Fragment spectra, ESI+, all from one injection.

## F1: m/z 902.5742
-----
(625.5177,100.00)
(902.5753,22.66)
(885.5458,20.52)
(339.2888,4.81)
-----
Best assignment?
Likely formula C47H81O13P ([M+NH4]+, ion C47H85NO13P+). Class: Glycerophospholipids. Confidence 1.00. Elutes at 5.4 min.
Assigned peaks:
  m/z 339.2888 C21H39O3+
  m/z 885.5458 C47H82O13P+ (loss of NH3)
  m/z 902.5753 C47H85NO13P+ (precursor)

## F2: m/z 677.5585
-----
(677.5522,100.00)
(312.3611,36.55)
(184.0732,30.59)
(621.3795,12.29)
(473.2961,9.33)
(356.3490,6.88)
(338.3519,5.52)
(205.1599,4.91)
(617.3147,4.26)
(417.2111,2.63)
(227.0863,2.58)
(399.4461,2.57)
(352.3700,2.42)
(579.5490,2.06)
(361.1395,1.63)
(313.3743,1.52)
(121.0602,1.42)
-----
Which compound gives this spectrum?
Fragments are those of a sphingomyelin. Mass fits SM 32:0;O2, C37H77N2O6P, as [M+H]+. Elutes at 5.4 min.
Assigned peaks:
  m/z 184.0732 C5H15NO4P+
  m/z 205.1599 C14H21O+
  m/z 312.3611 C21H46N+
  m/z 579.5490 C36H71N2O3+ (loss of CH7O3P)
  m/z 677.5522 C37H78N2O6P+ (precursor)

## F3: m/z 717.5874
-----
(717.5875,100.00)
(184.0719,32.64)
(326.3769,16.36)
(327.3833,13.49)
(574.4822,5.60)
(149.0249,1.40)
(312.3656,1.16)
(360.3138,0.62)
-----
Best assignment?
sphingomyelin; SM 35:1;O2; C40H81N2O6P; [M+H]+. Elutes at 5.4 min.
Assigned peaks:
  m/z 326.3769 C22H48N+
  m/z 717.5875 C40H82N2O6P+ (precursor)

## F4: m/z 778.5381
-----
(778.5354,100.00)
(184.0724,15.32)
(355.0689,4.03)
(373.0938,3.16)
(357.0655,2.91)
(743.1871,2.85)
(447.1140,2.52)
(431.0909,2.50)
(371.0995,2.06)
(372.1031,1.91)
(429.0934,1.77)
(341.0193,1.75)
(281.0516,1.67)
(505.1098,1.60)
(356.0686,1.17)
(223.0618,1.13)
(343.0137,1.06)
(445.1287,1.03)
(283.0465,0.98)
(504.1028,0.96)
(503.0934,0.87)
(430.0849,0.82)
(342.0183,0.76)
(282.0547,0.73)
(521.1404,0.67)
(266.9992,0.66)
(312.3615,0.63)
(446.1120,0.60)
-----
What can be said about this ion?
PC 36:6, C44H76NO8P, [M+H]+; phosphatidylcholine by its class-specific fragments. Only the total of carbons and double bonds is known. Elutes at 5.5 min.
Assigned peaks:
  m/z 184.0724 C5H15NO4P+
  m/z 312.3615 C21H46N+
  m/z 778.5354 C44H77NO8P+ (precursor)

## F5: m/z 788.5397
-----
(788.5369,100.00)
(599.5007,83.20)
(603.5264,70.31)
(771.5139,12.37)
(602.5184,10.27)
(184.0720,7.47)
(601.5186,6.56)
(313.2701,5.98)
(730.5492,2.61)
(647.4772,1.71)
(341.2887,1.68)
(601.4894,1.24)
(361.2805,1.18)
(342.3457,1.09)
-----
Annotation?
Lipid: PG 36:4 (C42H75O10P, [M+NH4]+). Only the total of carbons and double bonds is known. Elutes at 5.5 min.
Assigned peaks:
  m/z 599.5007 C39H67O4+ (loss of C3H12NO6P)
  m/z 601.5186 C39H69O4+ (loss of C3H10NO6P)
  m/z 771.5139 C42H76O10P+ (loss of NH3)
  m/z 788.5369 C42H79NO10P+ (precursor)

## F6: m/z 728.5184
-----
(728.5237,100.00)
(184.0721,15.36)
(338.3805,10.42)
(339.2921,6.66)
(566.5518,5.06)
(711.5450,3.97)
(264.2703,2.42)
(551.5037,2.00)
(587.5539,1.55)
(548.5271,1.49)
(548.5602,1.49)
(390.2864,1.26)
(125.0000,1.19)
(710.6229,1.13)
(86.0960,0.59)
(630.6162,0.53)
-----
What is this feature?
Lipid: PC 32:3 (C40H74NO8P, [M+H]+). Only the total of carbons and double bonds is known. Elutes at 5.5 min.
Assigned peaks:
  m/z 125.0000 C2H6O4P+
  m/z 184.0721 C9H12O4+•
  m/z 339.2921 C24H37N+•
  m/z 551.5037 C35H67O4+ (loss of C5H8NO4P)
  m/z 566.5518 C36H72NO3+ (loss of C4H3O5P)
  m/z 728.5237 C40H75NO8P+ (precursor)

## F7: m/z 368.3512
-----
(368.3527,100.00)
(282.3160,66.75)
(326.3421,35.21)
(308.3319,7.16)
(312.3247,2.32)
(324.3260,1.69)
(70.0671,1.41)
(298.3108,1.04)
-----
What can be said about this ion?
The ion is C23H46NO2+. Confidence 0.98. Elutes at 5.6 min.
Assigned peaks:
  m/z 282.3160 C19H40N+ (loss of C4H6O2)
  m/z 308.3319 C21H42N+ (loss of C2H4O2)
  m/z 326.3421 C21H44NO+ (loss of C2H2O)
  m/z 368.3527 C23H46NO2+ (precursor)

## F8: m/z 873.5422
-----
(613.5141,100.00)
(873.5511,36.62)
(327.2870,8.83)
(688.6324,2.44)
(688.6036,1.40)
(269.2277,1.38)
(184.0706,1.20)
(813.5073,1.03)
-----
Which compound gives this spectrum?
Lipid PI 37:4 (C46H81O13P, [M+H]+); chains and positions are not fixed. Confidence 1.00. Elutes at 5.6 min.

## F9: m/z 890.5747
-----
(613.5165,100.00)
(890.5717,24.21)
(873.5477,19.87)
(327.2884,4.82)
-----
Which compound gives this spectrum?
Likely formula C46H81O13P ([M+NH4]+, ion C46H85NO13P+). Class: Glycerophospholipids. Confidence 0.99. Elutes at 5.6 min.
Assigned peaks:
  m/z 327.2884 C20H39O3+
  m/z 613.5165 C40H69O4+
  m/z 873.5477 C46H82O13P+ (loss of NH3)
  m/z 890.5717 C46H85NO13P+ (precursor)

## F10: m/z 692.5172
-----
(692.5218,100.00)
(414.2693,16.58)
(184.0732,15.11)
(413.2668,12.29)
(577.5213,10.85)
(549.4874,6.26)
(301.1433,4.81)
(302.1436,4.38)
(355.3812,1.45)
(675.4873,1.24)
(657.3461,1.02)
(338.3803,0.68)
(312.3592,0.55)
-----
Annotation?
Fragments are those of a phosphatidylcholine. Mass fits PC 29:0, C37H74NO8P, as [M+H]+. Elutes at 5.6 min.
Assigned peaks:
  m/z 184.0732 C5H15NO4P+
  m/z 301.1433 C18H21O4+
  m/z 413.2668 C19H42O7P+
  m/z 549.4874 C35H65O4+ (loss of C2H10NO4P)
  m/z 692.5218 C37H75NO8P+ (precursor)

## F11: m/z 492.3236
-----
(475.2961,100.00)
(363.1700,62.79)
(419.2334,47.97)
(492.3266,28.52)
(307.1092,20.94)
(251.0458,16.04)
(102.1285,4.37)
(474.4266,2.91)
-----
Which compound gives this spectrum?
Likely formula C28H43O4P ([M+NH4]+, ion C28H47NO4P+). Class: Organic phosphoric acids and derivatives. Confidence 0.94. Elutes at 5.7 min.
Assigned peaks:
  m/z 251.0458 C12H12O4P+
  m/z 307.1092 C16H20O4P+ (loss of C12H27N)
  m/z 363.1700 C20H28O4P+ (loss of C8H19N)
  m/z 419.2334 C24H36O4P+ (loss of C4H11N)
  m/z 475.2961 C28H44O4P+ (loss of NH3)
  m/z 492.3266 C28H47NO4P+ (precursor)
Ranked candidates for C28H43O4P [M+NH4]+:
  bis(2,4-ditert-butylphenyl) hydrogen phosphate, CC(C)(C)c1ccc(OP(=O)(O)Oc2ccc(C(C)(C)C)cc2C(C)(C)C)c(C(C)(C)C)c1, p=0.63
  none of these, p=0.37

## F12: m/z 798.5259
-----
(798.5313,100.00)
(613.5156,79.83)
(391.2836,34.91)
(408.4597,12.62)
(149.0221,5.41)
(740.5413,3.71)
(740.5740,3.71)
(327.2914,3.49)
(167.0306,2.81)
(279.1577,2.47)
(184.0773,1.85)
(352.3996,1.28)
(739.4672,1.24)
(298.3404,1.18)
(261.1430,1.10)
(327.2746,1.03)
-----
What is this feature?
Lipid: PS 37:4 (C43H76NO10P, [M+H]+). Elutes at 5.7 min.
Assigned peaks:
  m/z 391.2836 C24H39O4+
  m/z 613.5156 C40H69O4+ (loss of C3H8NO6P)
  m/z 798.5313 C43H77NO10P+ (precursor)

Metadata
Organism or sample type: Mus musculus
Material: dorsal root ganglia
Strain: C57BL/6
Time: 16 weeks of age
Treatment: high-fat diet plus streptozotocin
Study: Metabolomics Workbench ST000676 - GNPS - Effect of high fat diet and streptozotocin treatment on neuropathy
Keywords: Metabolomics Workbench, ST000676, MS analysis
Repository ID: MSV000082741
